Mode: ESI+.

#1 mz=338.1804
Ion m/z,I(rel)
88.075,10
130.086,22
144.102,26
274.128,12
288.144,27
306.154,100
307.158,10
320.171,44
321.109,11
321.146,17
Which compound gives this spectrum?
Likely formula C14H27NO8 ([M+H]+, ion C14H28NO8+). (p = 0.92). It comes off at 37 s.

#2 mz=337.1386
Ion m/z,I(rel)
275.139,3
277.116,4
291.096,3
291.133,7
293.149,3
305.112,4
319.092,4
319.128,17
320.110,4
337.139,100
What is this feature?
Tentative composition C16H21N2O6+. (p = 0.85). It comes off at 135 s.

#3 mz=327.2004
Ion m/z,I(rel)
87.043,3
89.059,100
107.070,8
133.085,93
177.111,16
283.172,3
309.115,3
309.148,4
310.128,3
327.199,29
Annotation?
The ion is C14H31O8+. (p = 1.00). It comes off at 177 s.

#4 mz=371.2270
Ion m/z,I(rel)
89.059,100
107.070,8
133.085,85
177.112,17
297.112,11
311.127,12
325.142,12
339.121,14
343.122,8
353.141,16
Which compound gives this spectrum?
The ion is C16H35O9+. (p = 0.92). It comes off at 195 s.

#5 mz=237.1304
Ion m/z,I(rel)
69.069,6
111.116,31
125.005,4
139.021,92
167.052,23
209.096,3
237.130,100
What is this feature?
The ion is C14H21OS+. (p = 1.00). It comes off at 214 s.

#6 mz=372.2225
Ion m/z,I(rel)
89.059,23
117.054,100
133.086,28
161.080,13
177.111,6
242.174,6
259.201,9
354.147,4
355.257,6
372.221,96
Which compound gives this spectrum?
Likely formula C15H30O9 ([M+NH4]+, ion C15H34NO9+). (p = 0.97). It comes off at 220 s.
Structure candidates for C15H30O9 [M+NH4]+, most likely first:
COC(=O)COCCOCCOCCOCCOCCOCCO 46%
O=C(O)CCOCCOCCOCCOCCOCCOCCO 22%
none of these 32%

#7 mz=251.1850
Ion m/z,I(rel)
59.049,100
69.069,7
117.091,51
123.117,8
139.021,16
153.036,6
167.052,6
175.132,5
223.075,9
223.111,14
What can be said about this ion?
Likely formula C12H26O5 ([M+H]+, ion C12H27O5+). (p = 0.98). It comes off at 248 s.
Structure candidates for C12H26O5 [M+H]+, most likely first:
Tetrapropylene glycol, CC(O)COC(C)COC(C)COC(C)CO 44%
CC(O)COC(C)COCC(C)OCC(C)O 5%
1-[2-[2-(2-hydroxypropoxy)propoxy]propoxy]propan-2-ol, CC(O)COCC(C)OCC(C)OCC(C)O 3%
none of these 48%

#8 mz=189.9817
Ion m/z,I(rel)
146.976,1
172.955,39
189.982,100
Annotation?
The ion is C7H6Cl2NO+. (p = 1.00). It comes off at 289 s.

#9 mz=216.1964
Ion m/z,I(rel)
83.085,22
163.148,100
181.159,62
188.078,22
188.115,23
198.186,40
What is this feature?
The ion is C12H26NO2+. (p = 1.00). It comes off at 362 s.

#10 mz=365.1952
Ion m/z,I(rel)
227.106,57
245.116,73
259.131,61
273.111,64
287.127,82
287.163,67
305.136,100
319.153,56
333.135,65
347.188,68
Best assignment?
Likely formula C20H28O6 ([M+H]+, ion C20H29O6+). (p = 0.90). It comes off at 428 s.

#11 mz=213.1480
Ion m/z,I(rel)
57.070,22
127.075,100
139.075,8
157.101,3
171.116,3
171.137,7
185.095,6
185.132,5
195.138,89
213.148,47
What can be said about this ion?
The ion is C12H21O3+. (p = 1.00). It comes off at 464 s.

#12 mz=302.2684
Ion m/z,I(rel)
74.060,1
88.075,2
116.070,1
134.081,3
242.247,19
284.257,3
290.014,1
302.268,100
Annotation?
The ion is C17H36NO3+. Likely class: Carboxylic acids and derivatives. (p = 1.00). It comes off at 480 s.

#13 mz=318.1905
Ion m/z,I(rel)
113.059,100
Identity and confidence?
The ion is C15H28NO6+. (p = 0.91). It comes off at 500 s.

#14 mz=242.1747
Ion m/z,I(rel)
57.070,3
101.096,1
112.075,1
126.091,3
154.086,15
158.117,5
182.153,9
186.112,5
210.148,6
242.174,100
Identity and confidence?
The ion is C13H24NO3+. (p = 0.99). It comes off at 512 s.

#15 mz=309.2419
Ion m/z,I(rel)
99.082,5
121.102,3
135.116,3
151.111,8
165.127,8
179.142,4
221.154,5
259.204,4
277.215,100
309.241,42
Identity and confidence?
The ion is C19H33O3+. (p = 1.00). It comes off at 514 s.

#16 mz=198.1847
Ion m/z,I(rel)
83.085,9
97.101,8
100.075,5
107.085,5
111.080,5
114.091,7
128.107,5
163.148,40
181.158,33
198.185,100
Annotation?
The ion is C12H24NO+. (p = 1.00). It comes off at 519 s.

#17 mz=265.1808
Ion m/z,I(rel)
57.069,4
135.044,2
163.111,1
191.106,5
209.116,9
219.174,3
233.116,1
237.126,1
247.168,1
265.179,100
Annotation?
Likely formula C16H24O3 ([M+H]+, ion C16H25O3+). (p = 0.94). It comes off at 524 s.
Structure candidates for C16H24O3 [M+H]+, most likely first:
2-(3,5-ditert-butyl-4-hydroxyphenyl)acetic acid, CC(C)(C)c1cc(CC(=O)O)cc(C(C)(C)C)c1O 16%
1-(3,5-ditert-butyl-4-hydroxyphenyl)-2-hydroxyethanone, CC(C)(C)c1cc(C(=O)CO)cc(C(C)(C)C)c1O (in silico) 3%
none of these 81%

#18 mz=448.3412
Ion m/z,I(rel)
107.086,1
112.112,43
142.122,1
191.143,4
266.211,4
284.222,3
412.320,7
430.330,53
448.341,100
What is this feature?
The ion is C27H46NO4+. (p = 1.00). It comes off at 534 s.

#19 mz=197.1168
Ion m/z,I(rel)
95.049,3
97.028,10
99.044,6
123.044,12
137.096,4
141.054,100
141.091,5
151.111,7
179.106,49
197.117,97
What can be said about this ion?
Likely formula C11H16O3 ([M+H]+, ion C11H17O3+). (p = 0.85). It comes off at 538 s.
Structure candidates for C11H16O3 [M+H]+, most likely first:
5,5-dimethyl-2-(2-oxopropyl)cyclohexane-1,3-dione, CC(=O)CC1C(=O)CC(C)(C)CC1=O 7%
2-tert-butyl-4,8-dioxatricyclo[4.2.1.03,7]nonan-5-one, CC(C)(C)C1C2CC3C(=O)OC1C3O2 3%
none of these 90%

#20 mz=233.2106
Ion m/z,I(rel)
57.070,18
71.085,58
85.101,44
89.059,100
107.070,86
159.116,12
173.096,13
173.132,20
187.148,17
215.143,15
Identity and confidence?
Likely formula C13H28O3 ([M+H]+, ion C13H29O3+). Likely class: Organooxygen compounds. (p = 0.95). It comes off at 543 s.
Structure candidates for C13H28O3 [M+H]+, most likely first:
2-(2-nonoxyethoxy)ethanol, CCCCCCCCCOCCOCCO 33%
2-[2-(7-methyloctoxy)ethoxy]ethanol, CC(C)CCCCCCOCCOCCO 3%
none of these 64%

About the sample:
Source given for the study: environmental samples
Acquired on: Q Exactive
Study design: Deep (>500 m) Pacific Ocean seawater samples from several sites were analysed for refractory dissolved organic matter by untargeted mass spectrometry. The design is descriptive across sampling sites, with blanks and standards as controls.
Sample: setting: GOSHIP cruise, Pacific, deep water (>500 m); material: deep seawater dissolved organic matter
Study: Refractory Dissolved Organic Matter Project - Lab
Tags: dissolved organic matter
Accession: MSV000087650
